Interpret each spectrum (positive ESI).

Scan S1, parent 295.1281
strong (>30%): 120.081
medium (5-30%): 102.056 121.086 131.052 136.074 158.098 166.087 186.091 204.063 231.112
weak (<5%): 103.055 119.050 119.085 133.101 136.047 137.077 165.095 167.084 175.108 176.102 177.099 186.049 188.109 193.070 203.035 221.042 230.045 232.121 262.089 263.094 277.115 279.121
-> C14H19N2O5+; most likely C14H18N2O5 as [M+H]+. No structure assigned. Elutes at 67 s.
Assigned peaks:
  119.050: C8H7O+
  119.085: C9H11+
  120.081: C8H10N+
  133.101: C10H13+
  166.087: C9H12NO2+
  186.091: C12H12NO+
  231.112: C13H15N2O2+ loss of CH2O2 + H2O
Candidates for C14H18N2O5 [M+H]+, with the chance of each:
  Glutamylphenylalanine, NC(CCC(=O)NC(Cc1ccccc1)C(=O)O)C(=O)O 34%
  4-amino-4-[(1-carboxy-2-phenylethyl)carbamoyl]butanoic acid, NC(CCC(=O)O)C(=O)NC(Cc1ccccc1)C(=O)O 4%
  other 62%

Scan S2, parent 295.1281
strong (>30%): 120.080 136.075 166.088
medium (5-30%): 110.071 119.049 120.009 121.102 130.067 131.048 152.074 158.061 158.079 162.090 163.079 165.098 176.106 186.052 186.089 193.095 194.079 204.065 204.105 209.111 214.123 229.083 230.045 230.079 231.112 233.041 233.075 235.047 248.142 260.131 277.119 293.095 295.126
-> C14H19N2O5+; most likely C14H18N2O5 as [M+H]+. No structure assigned. Elutes at 69 s.
Assigned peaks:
  119.049: C8H7O+
  120.080: C8H10N+
  136.075: C8H10NO+
  204.065: C11H10NO3+ loss of C3H9NO2
  231.112: C13H15N2O2+ loss of CH2O2 + H2O
  277.119: C14H17N2O4+ loss of H2O
  295.126: precursor
Candidates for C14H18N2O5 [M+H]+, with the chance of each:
  Glutamylphenylalanine, NC(CCC(=O)NC(Cc1ccccc1)C(=O)O)C(=O)O 34%
  other 66%

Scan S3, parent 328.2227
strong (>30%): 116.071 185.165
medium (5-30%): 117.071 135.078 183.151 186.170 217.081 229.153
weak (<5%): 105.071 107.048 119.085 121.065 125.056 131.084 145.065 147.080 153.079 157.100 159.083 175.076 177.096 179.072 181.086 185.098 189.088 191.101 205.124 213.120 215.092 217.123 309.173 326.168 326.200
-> C16H30N3O4+; most likely C16H29N3O4 as [M+H]+. No structure assigned. Elutes at 146 s.
Assigned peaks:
  116.071: C5H10NO2+
  119.085: C9H11+
  121.065: C8H9O+
  181.086: C10H13O3+
  185.165: C10H21N2O+
Candidates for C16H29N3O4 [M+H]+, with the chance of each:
  Ile-Val-Pro, CCC(C)C(N)C(=O)NC(C(=O)N1CCCC1C(=O)O)C(C)C 19%
  Val-Ile-Pro, CCC(C)C(NC(=O)C(N)C(C)C)C(=O)N1CCCC1C(=O)O 12%
  Val-Leu-Pro, CC(C)CC(NC(=O)C(N)C(C)C)C(=O)N1CCCC1C(=O)O 10%
  Leu-Val-Pro, CC(C)CC(N)C(=O)NC(C(=O)N1CCCC1C(=O)O)C(C)C 9%
  other 50%

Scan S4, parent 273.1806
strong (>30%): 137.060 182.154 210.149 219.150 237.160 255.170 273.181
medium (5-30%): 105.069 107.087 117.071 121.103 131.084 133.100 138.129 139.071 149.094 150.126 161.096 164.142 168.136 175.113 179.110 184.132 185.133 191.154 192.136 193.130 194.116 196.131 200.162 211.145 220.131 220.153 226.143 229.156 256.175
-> Ion formula probably C13H25N2O4+. Elutes at 158 s.
Assigned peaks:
  105.069: C8H9+
  117.071: C9H9+
  137.060: C8H9O2+
  139.071: C3H11N2O4+
  161.096: C11H13O+
  182.154: C11H20NO+ loss of C2H5NO3
  184.132: C10H18NO2+ loss of C3H7NO2
  191.154: C12H19N2+ loss of CH6O4
  210.149: C12H20NO2+ loss of CH5NO2
  211.145: C11H19N2O2+ loss of C2H6O2
  219.150: C13H19N2O+ loss of 3 H2O
  226.143: C12H20NO3+ loss of CH5NO
  237.160: C13H21N2O2+ loss of 2 H2O
  255.170: C13H23N2O3+ loss of H2O
  273.181: precursor

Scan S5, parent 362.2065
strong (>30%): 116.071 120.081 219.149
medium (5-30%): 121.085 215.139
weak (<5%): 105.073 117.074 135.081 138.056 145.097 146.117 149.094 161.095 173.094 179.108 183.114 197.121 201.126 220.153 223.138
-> C19H28N3O4+; most likely C19H27N3O4 as [M+H]+. No structure assigned. Elutes at 160 s.
Assigned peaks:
  116.071: C5H10NO2+
  120.081: C8H10N+
  161.095: C11H13O+
  215.139: C10H19N2O3+
  219.149: C13H19N2O+
Candidates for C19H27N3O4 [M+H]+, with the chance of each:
  Phe-Val-Pro, CC(C)C(NC(=O)C(N)Cc1ccccc1)C(=O)N1CCCC1C(=O)O 54%
  Val-Phe-Pro, CC(C)C(N)C(=O)NC(Cc1ccccc1)C(=O)N1CCCC1C(=O)O 3%
  other 43%

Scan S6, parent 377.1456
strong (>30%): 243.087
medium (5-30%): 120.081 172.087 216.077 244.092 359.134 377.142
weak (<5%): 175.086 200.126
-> C17H20N4O6, seen as [M+H]+; assigned to Riboflavin, Cc1cc2nc3c(=O)[nH]c(=O)nc-3n(CC(O)C(O)C(O)CO)c2cc1C. Class: Pteridines and derivatives. Elutes at 160 s.
Assigned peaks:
  120.081: C8H10N+
  172.087: C10H10N3+
  216.077: C11H10N3O2+
  359.134: C17H19N4O5+ loss of H2O
  377.142: precursor
Candidates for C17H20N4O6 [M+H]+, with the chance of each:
  Riboflavin, Cc1cc2nc3c(=O)[nH]c(=O)nc-3n(CC(O)C(O)C(O)CO)c2cc1C 91%
  other 9%

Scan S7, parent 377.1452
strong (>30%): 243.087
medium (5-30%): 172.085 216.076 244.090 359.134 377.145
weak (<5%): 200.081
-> Level 3: C17H20N4O6 | [M+H]+ | Riboflavin or isomer | Cc1cc2nc3c(=O)[nH]c(=O)nc-3n(CC(O)C(O)C(O)CO)c2cc1C. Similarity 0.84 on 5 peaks. Elutes at 162 s.
Assigned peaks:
  200.081: C11H10N3O+
  359.134: C17H19N4O5+ loss of H2O
  377.145: precursor

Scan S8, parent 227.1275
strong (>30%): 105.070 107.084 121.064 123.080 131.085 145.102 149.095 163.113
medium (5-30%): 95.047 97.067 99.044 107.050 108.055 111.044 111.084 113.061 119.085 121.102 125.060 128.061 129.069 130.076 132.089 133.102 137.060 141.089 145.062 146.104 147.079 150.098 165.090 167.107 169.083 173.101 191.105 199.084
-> Tentative: 12-hydroxyjasmonic acid (C12H18O4, [M+H]+), C(=O)(O)CC1CCC(=O)C1CC=CCCO, or a close isomer. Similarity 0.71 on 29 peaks. Elutes at 163 s.
Assigned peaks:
  105.070: C8H9+
  107.050: C7H7O+
  111.044: C6H7O2+
  119.085: C9H11+
  121.064: C8H9O+
  121.102: C9H13+
  123.080: C8H11O+
  125.060: C7H9O2+
  128.061: C10H8+•
  129.069: C10H9+ loss of C2H10O4
  131.085: C10H11+ loss of C2H8O4
  145.102: C11H13+ loss of CH6O4
  149.095: C10H13O+ loss of C2H6O3
  163.113: C11H15O+ loss of CH2O2 + H2O
  167.107: C10H15O2+ loss of C2H4O2
  191.105: C12H15O2+ loss of 2 H2O

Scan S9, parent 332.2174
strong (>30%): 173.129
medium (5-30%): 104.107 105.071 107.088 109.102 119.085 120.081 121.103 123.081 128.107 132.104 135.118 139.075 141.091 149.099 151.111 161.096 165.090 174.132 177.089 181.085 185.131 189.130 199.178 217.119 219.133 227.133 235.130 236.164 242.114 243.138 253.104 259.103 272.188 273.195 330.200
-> Ion formula C15H30N3O5+; adduct and structure open. Elutes at 173 s.
Assigned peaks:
  104.107: C5H14NO+
  105.071: C8H9+
  109.102: C8H13+
  119.085: C9H11+
  120.081: C8H10N+
  123.081: C8H11O+
  128.107: C7H14NO+
  135.118: C10H15+
  139.075: C8H11O2+
  141.091: C8H13O2+
  161.096: C11H13O+
  173.129: C8H17N2O2+
  177.089: C9H11N3O+•
  181.085: C10H13O3+
  219.133: C9H19N2O4+
  236.164: C14H22NO2+ loss of CH8N2O3
Candidates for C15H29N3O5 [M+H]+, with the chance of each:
  Ser-Leu-Leu, CC(C)CC(NC(=O)C(CC(C)C)NC(=O)C(N)CO)C(=O)O 10%
  Thr-Val-Leu, CC(C)CC(NC(=O)C(NC(=O)C(N)C(C)O)C(C)C)C(=O)O 10%
  Ser-Ile-Ile, CCC(C)C(NC(=O)C(NC(=O)C(N)CO)C(C)CC)C(=O)O 7%
  Leu-Ser-Leu, CC(C)CC(N)C(=O)NC(CO)C(=O)NC(CC(C)C)C(=O)O 4%
  Ser-Leu-Ile, CCC(C)C(NC(=O)C(CC(C)C)NC(=O)C(N)CO)C(=O)O 4%
  other 65%

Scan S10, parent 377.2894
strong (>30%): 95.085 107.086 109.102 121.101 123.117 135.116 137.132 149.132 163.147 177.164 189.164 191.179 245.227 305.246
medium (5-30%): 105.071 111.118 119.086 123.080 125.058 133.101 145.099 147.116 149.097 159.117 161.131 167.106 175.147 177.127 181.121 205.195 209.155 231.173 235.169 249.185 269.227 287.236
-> Ion formula C20H41O6+; adduct and structure open. Another ion of the same compound would help confirm this. Elutes at 217 s.
Assigned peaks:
  95.085: C7H11+
  107.086: C8H11+
  109.102: C8H13+
  111.118: C8H15+
  119.086: C9H11+
  121.101: C9H13+
  123.080: C8H11O+
  123.117: C9H15+
  133.101: C10H13+
  135.116: C10H15+
  137.132: C10H17+
  147.116: C11H15+
  149.132: C11H17+
  159.117: C12H15+
  163.147: C12H19+
  167.106: C10H15O2+
  175.147: C13H19+
  177.127: C12H17O+
  177.164: C13H21+
  189.164: C14H21+
  191.179: C14H23+
  205.195: C15H25+
  245.227: C18H29+
  287.236: C20H31O+ loss of H10O5

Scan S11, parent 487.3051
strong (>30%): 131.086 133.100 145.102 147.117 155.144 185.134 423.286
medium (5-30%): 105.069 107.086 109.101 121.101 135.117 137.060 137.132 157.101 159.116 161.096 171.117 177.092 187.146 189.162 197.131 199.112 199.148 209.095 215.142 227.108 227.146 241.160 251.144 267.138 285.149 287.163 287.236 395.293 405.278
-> Ion formula C29H43O6+; adduct and structure open. Elutes at 286 s.
Assigned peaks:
  105.069: C8H9+
  107.086: C8H11+
  109.101: C8H13+
  121.101: C9H13+
  131.086: C10H11+
  133.100: C10H13+
  135.117: C10H15+
  137.060: C8H9O2+
  137.132: C10H17+
  145.102: C11H13+
  147.117: C11H15+
  155.144: C10H19O+
  157.101: C12H13+
  159.116: C12H15+
  161.096: C11H13O+
  171.117: C13H15+
  199.112: C14H15O+
  199.148: C15H19+
  209.095: C15H13O+
  215.142: C15H19O+
  241.160: C17H21O+
  267.138: C18H19O2+
  285.149: C18H21O3+
  287.163: C18H23O3+
  287.236: C20H31O+
  395.293: C27H39O2+ loss of C2H4O4
  405.278: C28H37O2+ loss of CH6O4

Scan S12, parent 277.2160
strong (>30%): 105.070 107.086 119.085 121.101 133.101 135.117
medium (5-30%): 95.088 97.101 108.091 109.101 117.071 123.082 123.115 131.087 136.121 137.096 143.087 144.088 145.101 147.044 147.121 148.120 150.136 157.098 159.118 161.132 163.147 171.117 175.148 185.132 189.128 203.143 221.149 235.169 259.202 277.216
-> Ion formula C18H29O2+; adduct and structure open. Elutes at 345 s.
Assigned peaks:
  97.101: C7H13+
  105.070: C8H9+
  107.086: C8H11+
  109.101: C8H13+
  119.085: C9H11+
  121.101: C9H13+
  133.101: C10H13+
  135.117: C10H15+
  137.096: C9H13O+
  145.101: C11H13+
  161.132: C12H17+
  163.147: C12H19+
  175.148: C13H19+
  189.128: C13H17O+ loss of C5H12O
  203.143: C14H19O+ loss of C4H10O
  235.169: C15H23O2+ loss of C3H6
  277.216: precursor

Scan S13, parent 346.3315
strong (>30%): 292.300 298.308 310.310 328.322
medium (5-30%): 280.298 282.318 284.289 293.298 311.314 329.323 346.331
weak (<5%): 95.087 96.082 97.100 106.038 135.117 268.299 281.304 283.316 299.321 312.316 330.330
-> C20H44NO3+; most likely C20H43NO3 as [M+H]+. No structure assigned. Elutes at 364 s.
Assigned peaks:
  96.082: C6H10N+
  135.117: C10H15+
  280.298: C19H38N+ loss of CH6O3
  292.300: C20H38N+ loss of 3 H2O
  310.310: C20H40NO+ loss of 2 H2O
  328.322: C20H42NO2+ loss of H2O
  346.331: precursor

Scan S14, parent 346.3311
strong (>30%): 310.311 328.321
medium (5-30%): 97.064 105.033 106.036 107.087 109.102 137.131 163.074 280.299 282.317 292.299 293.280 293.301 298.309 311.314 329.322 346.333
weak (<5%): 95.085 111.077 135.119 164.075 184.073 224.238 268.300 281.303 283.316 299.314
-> C20H44NO3+; most likely C20H43NO3 as [M+H]+. No structure assigned. Elutes at 365 s.
Assigned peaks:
  95.085: C7H11+
  97.064: C6H9O+
  109.102: C8H13+
  280.299: C19H38N+ loss of CH6O3
  292.299: C20H38N+ loss of 3 H2O
  298.309: C19H40NO+ loss of CH4O2
  310.311: C20H40NO+ loss of 2 H2O
  328.321: C20H42NO2+ loss of H2O
  346.333: precursor

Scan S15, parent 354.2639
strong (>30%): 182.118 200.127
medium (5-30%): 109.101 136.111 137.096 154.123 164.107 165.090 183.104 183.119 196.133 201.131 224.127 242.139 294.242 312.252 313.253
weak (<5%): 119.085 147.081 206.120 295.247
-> Ion formula C20H36NO4+; adduct and structure open. Elutes at 367 s.
Assigned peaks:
  109.101: C8H13+
  119.085: C9H11+
  136.111: C9H14N+
  137.096: C9H13O+
  154.123: C9H16NO+
  164.107: C10H14NO+
  182.118: C10H16NO2+
  183.104: C13H13N+•
  196.133: C11H18NO2+
  200.127: C10H18NO3+
  224.127: C12H18NO3+
  242.139: C12H20NO4+
  294.242: C18H32NO2+ loss of C2H4O2
  312.252: C18H34NO3+ loss of C2H2O

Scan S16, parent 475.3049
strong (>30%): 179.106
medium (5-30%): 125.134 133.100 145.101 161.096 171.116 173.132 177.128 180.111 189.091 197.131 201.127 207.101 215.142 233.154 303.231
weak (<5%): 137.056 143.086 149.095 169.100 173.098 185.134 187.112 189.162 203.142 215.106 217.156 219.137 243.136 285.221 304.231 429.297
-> Ion formula probably C28H43O6+. Elutes at 381 s.
Assigned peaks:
  133.100: C10H13+
  145.101: C11H13+
  161.096: C11H13O+
  171.116: C13H15+
  173.132: C13H17+
  177.128: C12H17O+
  179.106: C11H15O2+
  189.091: C12H13O2+
  197.131: C15H17+
  201.127: C14H17O+
  207.101: C12H15O3+
  215.142: C15H19O+
  233.154: C15H21O2+
  285.221: C20H29O+
  303.231: C20H31O2+

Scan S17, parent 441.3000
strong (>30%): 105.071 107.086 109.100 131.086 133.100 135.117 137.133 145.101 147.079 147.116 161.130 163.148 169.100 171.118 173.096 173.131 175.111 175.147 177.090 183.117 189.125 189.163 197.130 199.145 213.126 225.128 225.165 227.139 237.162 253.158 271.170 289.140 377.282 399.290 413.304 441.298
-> Ion formula C28H41O4+; adduct and structure open. Elutes at 385 s.
Assigned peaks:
  107.086: C8H11+
  109.100: C8H13+
  131.086: C10H11+
  135.117: C10H15+
  145.101: C11H13+
  147.116: C11H15+
  163.148: C12H19+
  171.118: C13H15+
  173.096: C12H13O+
  175.111: C12H15O+
  177.090: C11H13O2+
  183.117: C14H15+
  189.163: C14H21+
  213.126: C15H17O+
  253.158: C18H21O+
  271.170: C18H23O2+
  377.282: C27H37O+ loss of CH2O2 + H2O
  399.290: C26H39O3+ loss of C2H2O
  413.304: C27H41O3+ loss of CO
  441.298: precursor

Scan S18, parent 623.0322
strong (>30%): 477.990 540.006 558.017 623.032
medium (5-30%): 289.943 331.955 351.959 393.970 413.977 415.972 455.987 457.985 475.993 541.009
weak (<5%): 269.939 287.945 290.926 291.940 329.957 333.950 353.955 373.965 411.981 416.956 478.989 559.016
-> No confident match or formula. Elutes at 393 s.

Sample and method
Organism or sample type: Atta texana
Acquired on: maXis
Study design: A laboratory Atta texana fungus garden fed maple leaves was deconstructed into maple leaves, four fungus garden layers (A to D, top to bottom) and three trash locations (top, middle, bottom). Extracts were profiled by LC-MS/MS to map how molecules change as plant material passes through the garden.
Run details: extract: dichloromethane-methanol (2:1); material: fungus garden; method: C18 reversed phase LC, maXis Q-TOF, ESI positive; setting: fungus garden layer A
Data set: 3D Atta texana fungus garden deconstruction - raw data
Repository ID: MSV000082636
